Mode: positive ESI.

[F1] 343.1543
{153.0548, 100} [C8H9O3+] {203.1067, 95} [C13H15O2+] {179.0704, 39} [C10H11O3+]
{123.0442, 17} [C7H7O2+] {185.0959, 12} [C13H13O+] {161.0599, 10} [C10H9O2+]
{147.0441, 9} [C9H7O2+] {204.1104, 6} {343.1544, 6} [C20H23O5+ precursor]
Which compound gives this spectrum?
Composition C20H23O5+; not identified further. It comes off at 6.3 min.

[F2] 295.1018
{85.0286, 100} [C4H5O2+] {97.0285, 54} [C5H5O2+] {133.0497, 50} [C5H9O4+]
{73.0287, 50} [C3H5O2+] {115.0391, 39} [C5H7O3+] {69.0339, 31} [C4H5O+]
{90.9767, 28} {127.0391, 26} [C6H7O3+] {57.0340, 24} [C3H5O+]
{145.0497, 23} [C6H9O4+] {61.0288, 10} [C2H5O2+] {109.0284, 9} [C6H5O2+]
{103.0391, 7} [C4H7O3+] {158.9643, 7}
Which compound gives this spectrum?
Composition C11H19O9+; not identified further. It comes off at 6.3 min.
Chance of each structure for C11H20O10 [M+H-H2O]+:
- Vicianose, OC1COC(OCC2OC(O)C(O)C(O)C2O)C(O)C1O 0.15
- O=CC(O)C(O)C(O)COC1OC(CO)C(O)C(O)C1O 0.03
- other 0.82

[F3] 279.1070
{85.0286, 100} [C4H5O2+] {97.0285, 29} [C5H5O2+] {115.0391, 29} [C5H7O3+]
{129.0546, 22} [C6H9O3+] {219.0575, 19} {71.0496, 19} [C4H7O+]
{69.0338, 15} [C4H5O+] {73.0287, 12} [C3H5O2+] {147.0654, 11} [C6H11O4+]
{75.0443, 10} [C3H7O2+] {83.0493, 9} [C5H7O+] {57.0341, 8} [C3H5O+]
{225.0764, 6} [C11H13O5+] {139.0389, 5} [C7H7O3+]
What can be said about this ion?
Composition C11H19O8+; not identified further. It comes off at 6.1 min.
Chance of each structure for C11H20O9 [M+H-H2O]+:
- CC1OC(OC2C(O)OCC(O)C2O)C(O)C(O)C1O 0.11
- other 0.89

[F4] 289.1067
{181.0497, 100} [C9H9O4+] {221.0812, 36} [C12H13O4+] {135.0442, 35} [C8H7O2+]
{153.0548, 15} [C8H9O3+] {289.1068, 10} [C16H17O5+ precursor] {182.0531, 4}
Identity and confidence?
Composition C16H17O5+; not identified further. It comes off at 6.5 min.
Chance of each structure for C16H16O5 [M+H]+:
- COc1cc2c(cc1OC)C(=O)CC(C)(c1ccco1)O2 (in silico) 0.14
- other 0.86

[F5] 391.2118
{125.0962, 100} [C8H13O+] {197.0810, 74} [C10H13O4+] {155.0704, 17} [C8H11O3+]
{121.1013, 11} [C9H13+] {71.0495, 10} [C4H7O+] {195.1381, 8} [C12H19O2+]
{149.0236, 6} [C8H5O3+] {177.1276, 6} [C12H17O+] {137.0962, 5} [C9H13O+]
{126.0994, 4} {198.0845, 4}
Identity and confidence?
Composition C22H31O6+; not identified further. It comes off at 6.3 min.
Chance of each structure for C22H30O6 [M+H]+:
- COc1c(C)c(C(C)(O)C(O)C(C)=CC(C)=CC(C)=CC(C)=O)oc(=O)c1C (in silico) 0.14
- other 0.86

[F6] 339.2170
{159.1172, 100} [C12H15+] {253.1587, 44} [C18H21O+] {185.1327, 37} [C14H17+]
{285.1841, 35} {211.1486, 33} [C16H19+] {235.1485, 32} [C18H19+]
{225.1639, 19} [C17H21+] {161.1323, 19} [C12H17+] {103.0394, 17} [C4H7O3+]
{229.1587, 17} [C16H21O+] {157.1015, 16} [C12H13+] {201.1632, 15} [C15H21+]
{187.1482, 15} [C14H19+] {145.1016, 12} [C11H13+]
Annotation?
Ion C19H31O5+, likely [M+H]+ of C19H30O5; structure open. It comes off at 6.0 min.
Chance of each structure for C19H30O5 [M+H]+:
- 15-O-methyl ML-236A, COC(=O)CC(O)CC(O)CCC1C(C)C=CC2=CCCC(O)C21 0.26
- monacolin J acid, CC1C=C2C=CC(C)C(CCC(O)CC(O)CC(=O)O)C2C(O)C1 0.16
- other 0.58

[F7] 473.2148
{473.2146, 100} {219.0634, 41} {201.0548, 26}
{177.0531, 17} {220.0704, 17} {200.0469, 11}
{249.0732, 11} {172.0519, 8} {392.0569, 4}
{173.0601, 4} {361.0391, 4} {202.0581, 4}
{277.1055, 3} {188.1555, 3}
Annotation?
No confident match or formula. It comes off at 6.2 min.

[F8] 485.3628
{95.0856, 100} [C7H11+] {123.1169, 93} [C9H15+] {161.1326, 72} [C12H17+]
{109.1013, 72} [C8H13+] {133.1013, 64} [C10H13+] {147.1170, 64} [C11H15+]
{121.1013, 56} [C9H13+] {159.1171, 56} [C12H15+] {145.1013, 54} [C11H13+]
{107.0856, 54} [C8H11+] {81.0701, 48} [C6H9+] {173.1324, 47} [C13H17+]
{187.1481, 45} [C14H19+] {135.1167, 45} [C10H15+]
Annotation?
Composition C31H49O4+; not identified further. It comes off at 5.8 min.

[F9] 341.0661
{341.0664, 100} [C18H13O7+ precursor] {323.0542, 92} [C18H11O6+] {287.0555, 59} [C15H11O6+]
{295.0588, 38} {137.0236, 37} [C7H5O3+] {313.0697, 30}
{259.0584, 21} {233.0447, 21} [C12H9O5+] {297.0761, 17} [C17H13O5+]
{224.9409, 7} {193.0496, 7} [C10H9O4+] {206.9286, 6}
{198.0884, 6} {187.0401, 5} [C11H7O3+]
Identity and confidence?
Composition C18H13O7+; not identified further. It comes off at 6.0 min.

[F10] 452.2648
{197.0810, 100} [C10H13O4+] {153.0547, 34} {111.0805, 31} [C7H11O+]
{155.0704, 19} [C8H11O3+] {151.1118, 16} [C10H15O+] {203.1067, 16}
{125.0962, 14} [C8H13O+] {121.1012, 11} [C9H13+] {93.0700, 10} [C7H9+]
{133.1013, 7} [C10H13+] {109.0648, 7} [C7H9O+] {123.0805, 7} [C8H11O+]
{203.1431, 6} [C14H19O+] {97.0649, 6} [C6H9O+]
Which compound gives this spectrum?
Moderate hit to Verrucosidinol, COc1c(C)c(C(C)(O)C(O)C(C)=CC(C)=CC2(C)OC(C)C3(C)OC23)oc(=O)c1C; C24H34O7 as [M+NH4]+. The formula is firmer than the structure. (Lipids and lipid-like molecules > Fatty Acyls). It comes off at 6.4 min.

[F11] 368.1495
{305.0804, 100} [C19H13O4+] {323.0914, 75} [C19H15O5+] {277.0857, 12} [C18H13O3+]
{306.0832, 10} {324.0954, 6} {281.0803, 4} [C17H13O4+]
What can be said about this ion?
Ion formula probably C21H22NO5+. It comes off at 6.3 min.

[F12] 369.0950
{309.0728, 100} [C16H14NaO5+] {337.0681, 48} [C17H14NaO6+] {215.0316, 12} [C10H8NaO4+]
{310.0762, 10} {202.0237, 9} {338.0718, 5}
Identity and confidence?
Ion C18H18NaO7+, likely [M+Na]+ of C18H18O7; structure open. It comes off at 6.0 min.
Chance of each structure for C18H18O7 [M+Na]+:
- COCc1c(O)cc(C)cc1Oc1c(C)c2c(c(O)c1O)C(=O)OC2 0.16
- other 0.84

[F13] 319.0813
{213.0549, 100} [C13H9O3+] {269.0445, 99} [C15H9O5+] {301.0703, 93} [C16H13O6+]
{243.0654, 78} [C14H11O4+] {319.0812, 61} [C16H15O7+ precursor] {181.0498, 59} [C9H9O4+]
{287.0550, 54} [C15H11O6+] {259.0599, 30} [C14H11O5+] {165.0549, 29} [C9H9O3+]
{273.0758, 27} [C15H13O5+] {251.0912, 24} {231.0658, 23} [C13H11O4+]
{69.0340, 18} [C4H5O+] {257.0806, 16} [C15H13O4+]
Which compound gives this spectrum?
Ion C16H15O7+, likely [M+H]+ of C16H14O7; structure open. It comes off at 5.9 min.
Chance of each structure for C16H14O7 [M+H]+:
- COC(=O)C1c2c(oc3cc(CO)cc(O)c3c2=O)C=CC1O 0.37
- COC(=O)C12Oc3cc(CO)cc(O)c3C(=O)C1=CC=CC2O 0.08
- other 0.55

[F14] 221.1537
{111.0805, 100} [C7H11O+] {203.1432, 79} [C14H19O+] {121.1012, 76} [C9H13+]
{123.0805, 71} [C8H11O+] {175.1482, 66} [C13H19+] {149.0963, 55} [C10H13O+]
{161.1326, 43} [C12H17+] {221.1538, 38} [C14H21O2+ precursor] {109.1014, 37} [C8H13+]
{137.0963, 37} [C9H13O+] {147.1171, 37} [C11H15+] {119.0856, 37} [C9H11+]
{133.1012, 34} [C10H13+] {175.1121, 27} [C12H15O+]
What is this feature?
Composition C14H21O2+; not identified further. It comes off at 6.3 min.

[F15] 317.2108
{317.2109, 100} [C20H29O3+ precursor] {269.1902, 58} [C19H25O+] {299.2002, 55} [C20H27O2+]
{281.1906, 39} [C20H25O+] {95.0857, 36} [C7H11+] {107.0857, 29} [C8H11+]
{253.1946, 27} [C19H25+] {93.0699, 23} [C7H9+] {251.1792, 19} [C19H23+]
{147.0924, 19} {131.0859, 18} [C10H11+] {183.1164, 17} [C14H15+]
{109.1015, 17} [C8H13+] {197.1335, 16} [C15H17+]
What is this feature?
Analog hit: aphidicolin | CC1(CO)C(O)CCC2(C)C1CCC1CC3CC12CCC3(O)CO | [M+H-H2O]+ | delta -4.0313 | -H4. (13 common, 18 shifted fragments) Ion formula C20H29O3+. The formula is firmer than the structure. It comes off at 5.9 min.

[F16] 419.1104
{419.1106, 100} [C22H20NaO7+ precursor] {165.0549, 31} [C9H9O3+] {255.0626, 24} [C13H12NaO4+]
{211.0365, 20} [C11H8NaO3+] {187.0371, 15} [C9H8NaO3+] {379.1752, 5}
{219.0666, 4} {218.0572, 3} {71.0860, 3}
{152.0033, 2} {340.1511, 2} {351.0800, 2}
{87.0339, 2} {173.0015, 2}
Best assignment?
C22H20O7, [M+Na]+: [7-methyl-6,8-dioxo-3-[(E)-prop-1-enyl]isochromen-7-yl] 4-hydroxy-2-methoxy-6-methylbenzoate or an isomer (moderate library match). CC=CC1=CC2=CC(=O)C(C)(OC(=O)c3c(C)cc(O)cc3OC)C(=O)C2=CO1. It comes off at 6.5 min.

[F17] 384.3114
{93.0700, 100} [C7H9+] {135.1170, 88} [C10H15+] {107.0858, 44} [C8H11+]
{59.0496, 39} [C3H7O+] {147.1171, 38} [C11H15+] {123.1171, 33} [C9H15+]
{169.1223, 25} [C10H17O2+] {109.1018, 21} [C8H13+] {151.1121, 14} [C10H15O+]
{85.0649, 14} [C5H9O+] {81.0703, 13} [C6H9+] {145.1014, 11} [C11H13+]
{83.0857, 9} [C6H11+] {95.0855, 8} [C7H11+]
Which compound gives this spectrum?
Composition C22H42NO4+; not identified further. It comes off at 6.5 min.

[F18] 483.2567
{483.2567, 100} [C23H40NaO9+ precursor] {225.1101, 41} [C10H18NaO4+] {281.1357, 24} [C13H22NaO5+]
{226.1134, 2}
Identity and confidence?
Ion C23H40NaO9+, likely [M+Na]+ of C23H40O9; structure open. It comes off at 5.9 min.

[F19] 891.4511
{457.2200, 100} [C24H34NaO7+] {220.0708, 78} [C10H13NaO4+•] {177.0523, 30} [C8H10NaO3+]
{219.0630, 28} [C10H12NaO4+] {458.2230, 12} {221.0758, 5}
What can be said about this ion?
Composition C48H68NaO14+; not identified further. It comes off at 6.3 min.

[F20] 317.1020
{197.0446, 100} [C9H9O5+] {179.0340, 99} [C9H7O4+] {139.0755, 31} [C8H11O2+]
{149.0236, 10} [C8H5O3+] {198.0480, 5} {180.0374, 5}
{253.0853, 5} [C16H13O3+]
Identity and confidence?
Ion C17H17O6+, likely [M+H]+ of C17H16O6; structure open. It comes off at 6.3 min.

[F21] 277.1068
{277.1068, 100} [C15H17O5+ precursor] {193.0497, 27} [C10H9O4+] {109.1012, 11} [C8H13+]
{191.0338, 8} [C10H7O4+] {192.0419, 8} [C10H8O4+•] {213.9225, 7}
{163.0389, 5} [C9H7O3+] {125.0600, 4} [C7H9O2+] {99.9869, 4}
{142.0865, 3} {137.0961, 3} [C9H13O+] {231.9335, 2}
{194.0539, 1} {117.9975, 1}
Annotation?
Ion C15H17O5+, likely [M+H]+ of C15H16O5; structure open. Class: Coumarins and derivatives. It comes off at 5.9 min.

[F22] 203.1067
{203.1067, 100} [C13H15O2+ precursor] {145.0650, 60} [C10H9O+] {161.0963, 39} [C11H13O+]
{159.0809, 12} [C11H11O+] {84.9599, 11} {180.9840, 6}
{95.0856, 5} [C7H11+] {161.0599, 5} [C10H9O2+] {109.1015, 4}
{162.9739, 4} {133.1012, 4} [C10H13+] {147.1167, 3} [C11H15+]
{105.0699, 3} [C8H9+] {119.0857, 3} [C9H11+]
What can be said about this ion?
Composition C13H15O2+; not identified further. It comes off at 6.4 min.

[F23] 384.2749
{159.1172, 100} [C12H15+] {285.1848, 91} [C19H25O2+] {253.1591, 68} [C18H21O+]
{185.1329, 50} [C14H17+] {235.1482, 37} {211.1487, 33} [C16H19+]
{59.0495, 30} [C3H7O+] {201.1642, 29} [C15H21+] {225.1639, 23}
{303.1951, 22} [C19H27O3+] {103.0390, 21} [C4H7O3+] {229.1588, 20}
{161.1329, 18} [C12H17+] {187.1483, 15} [C14H19+]
What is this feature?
Ion C21H38NO5+, likely [M+NH4]+ of C21H34O5; structure open. It comes off at 6.0 min.

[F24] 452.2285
{153.0548, 100} [C8H9O3+] {203.1068, 52} [C13H15O2+] {179.0704, 12} [C10H11O3+]
{197.0809, 8} [C10H13O4+] {123.0442, 8} [C7H7O2+] {343.1550, 7} [C20H23O5+]
Which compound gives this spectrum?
Ion C23H34NO8+, likely [M+NH4]+ of C23H30O8; structure open. Class: Diarylheptanoids. It comes off at 6.4 min.

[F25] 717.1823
{429.0974, 100} [C25H17O7+] {555.1290, 72} [C31H23O10+] {401.1027, 60} [C24H17O6+]
{403.1182, 41} [C24H19O6+] {430.0987, 16} {89.0598, 10} [C4H9O2+]
{556.1317, 10} {231.0655, 9} [C13H11O4+] {133.0858, 8} [C6H13O3+]
{153.0188, 4} [C7H5O4+]
What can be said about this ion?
Ion C37H33O15+, likely [M+H]+ of C37H32O15; structure open. Class: Flavonoids. It comes off at 6.5 min.

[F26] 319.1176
{181.0497, 100} [C9H9O4+] {165.0549, 61} [C9H9O3+] {251.0915, 45} [C13H15O5+]
{319.1178, 35} [C17H19O6+ precursor] {69.0339, 30} [C4H5O+] {287.0919, 6} [C16H15O5+]
{182.0534, 5} {223.0972, 4} [C12H15O4+]
Identity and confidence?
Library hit: Dechlorogriseofulvin; C17H18O6; [M+H]+; COC1=CC(=O)CC(C)C12Oc1cc(OC)cc(OC)c1C2=O. It comes off at 6.1 min.

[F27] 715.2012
{337.0682, 100} [C17H14NaO6+] {309.0728, 76} [C16H14NaO5+] {369.0955, 30} [C18H18NaO7+]
{338.0725, 9} {310.0768, 6} {215.0317, 6} [C10H8NaO4+]
{202.0239, 5}
Best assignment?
Composition C36H36NaO14+; not identified further. It comes off at 6.0 min.
Chance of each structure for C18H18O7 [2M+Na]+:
- COCc1c(O)cc(C)cc1Oc1c(C)c2c(c(O)c1O)C(=O)OC2 0.14
- COC(=O)c1c(C)c(Oc2cc(C)cc(O)c2C=O)c(O)c(C)c1O 0.06
- other 0.80

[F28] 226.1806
{226.1805, 100} [C13H24NO2+ precursor] {180.1749, 63} [C12H22N+] {163.1484, 34} [C12H19+]
{83.0858, 31} [C6H11+] {90.9769, 29} {81.0701, 28} [C6H9+]
{95.0857, 26} [C7H11+] {162.0078, 23} {107.0856, 20} [C8H11+]
{97.1013, 18} [C7H13+] {84.9599, 18} {180.0149, 17}
{121.1016, 12} [C9H13+] {181.1587, 12} [C12H21O+]
Annotation?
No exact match. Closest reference: FA 13:1;O2 ([M+H-H2O]+ 227.1642), shifted by -0.9840 (+HN -O). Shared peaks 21, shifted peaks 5. That gives C13H24NO2+. The formula is firmer than the structure. It comes off at 6.0 min.

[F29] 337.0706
{337.0705, 100} [C19H13O6+ precursor] {294.0519, 50} [C17H10O5+•] {309.0753, 33} [C18H13O5+]
{319.0601, 19} [C19H11O5+] {253.0862, 7} [C16H13O3+] {279.0647, 7} [C17H11O4+]
{320.0671, 6} [C19H12O5+•] {295.0553, 5} {333.0275, 5}
{307.0595, 5} [C18H11O5+] {239.0710, 3} [C15H11O3+] {291.0653, 3} [C18H11O4+]
{310.0786, 3} {263.0701, 2} [C17H11O3+]
Identity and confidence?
Composition C19H13O6+; not identified further. It comes off at 6.0 min.

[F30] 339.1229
{307.0962, 100} [C19H15O4+] {292.0728, 72} [C18H12O4+•] {276.0775, 21} [C18H12O3+•]
{214.0628, 17} [C13H10O3+•] {275.0699, 13} [C18H11O3+] {279.1013, 11} [C18H15O3+]
{308.0994, 11} {339.1225, 9} [C20H19O5+ precursor] {293.0766, 8}
{324.0978, 8} {323.0914, 5} {237.0919, 5}
{247.0756, 5} [C17H11O2+] {264.0782, 5}
Identity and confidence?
C20H18O5, [M+H]+: Terphenyllin or an isomer (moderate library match). COc1cc(-c2ccc(O)cc2)c(OC)c(O)c1-c1ccc(O)cc1. Belongs to Benzene and substituted derivatives. It comes off at 6.4 min.

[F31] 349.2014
{331.1904, 100} [C20H27O4+] {83.0492, 24} [C5H7O+] {257.1897, 12} [C18H25O+]
{285.1852, 10} [C19H25O2+] {332.1943, 10} {137.0966, 9} [C9H13O+]
{349.2007, 8} [C20H29O5+ precursor] {107.0858, 7} [C8H11+] {247.1327, 4} [C15H19O3+]
What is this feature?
Ion C20H29O5+, likely [M+H]+ of C20H28O5; structure open. Class: Prenol lipids. It comes off at 6.4 min.
Chance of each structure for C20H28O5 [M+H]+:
- CC1=CC(=O)CC(C)(C)C1CCC(=CCCC1COC(=O)C1)C(=O)O (in silico) 0.07
- CC(C)=CC(=O)CC(C)=CCCC(=CCCC(C)=CC(=O)O)C(=O)O (in silico) 0.03
- other 0.90

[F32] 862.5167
{467.3525, 100} [C31H47O3+] {123.1169, 72} [C9H15+] {95.0856, 62} [C7H11+]
{85.0286, 48} [C4H5O2+] {109.1013, 47} [C8H13+] {159.1170, 44} [C12H15+]
{485.3632, 39} [C31H49O4+] {161.1326, 35} [C12H17+] {81.0701, 34} [C6H9+]
{145.1012, 34} [C11H13+] {133.1012, 33} [C10H13+] {147.1169, 32} [C11H15+]
{449.3419, 31} [C31H45O2+] {149.1326, 31} [C11H17+]
Identity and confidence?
Composition C43H76NO16+; not identified further. Class: Prenol lipids. It comes off at 5.8 min.

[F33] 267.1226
{179.1068, 100} [C11H15O2+] {136.0883, 45} [C9H12O+•] {207.1017, 22} [C12H15O3+]
{151.1119, 21} [C10H15O+] {119.0856, 11} [C9H11+] {267.1209, 10} [C14H19O5+ precursor]
{133.1015, 9} [C10H13+] {235.0970, 6} [C13H15O4+] {93.0701, 4} [C7H9+]
{180.1106, 4}
Best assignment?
Composition C14H19O5+; not identified further. It comes off at 6.5 min.

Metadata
Instrument: Q-Exactive plus
Method: MS1 resolution 35K, TOP4
Run type: standard
Material: NIH standard mixture
Dose: concentration level 1
Study: MassFuser evaluation - NIH and NIST datasets
Keywords: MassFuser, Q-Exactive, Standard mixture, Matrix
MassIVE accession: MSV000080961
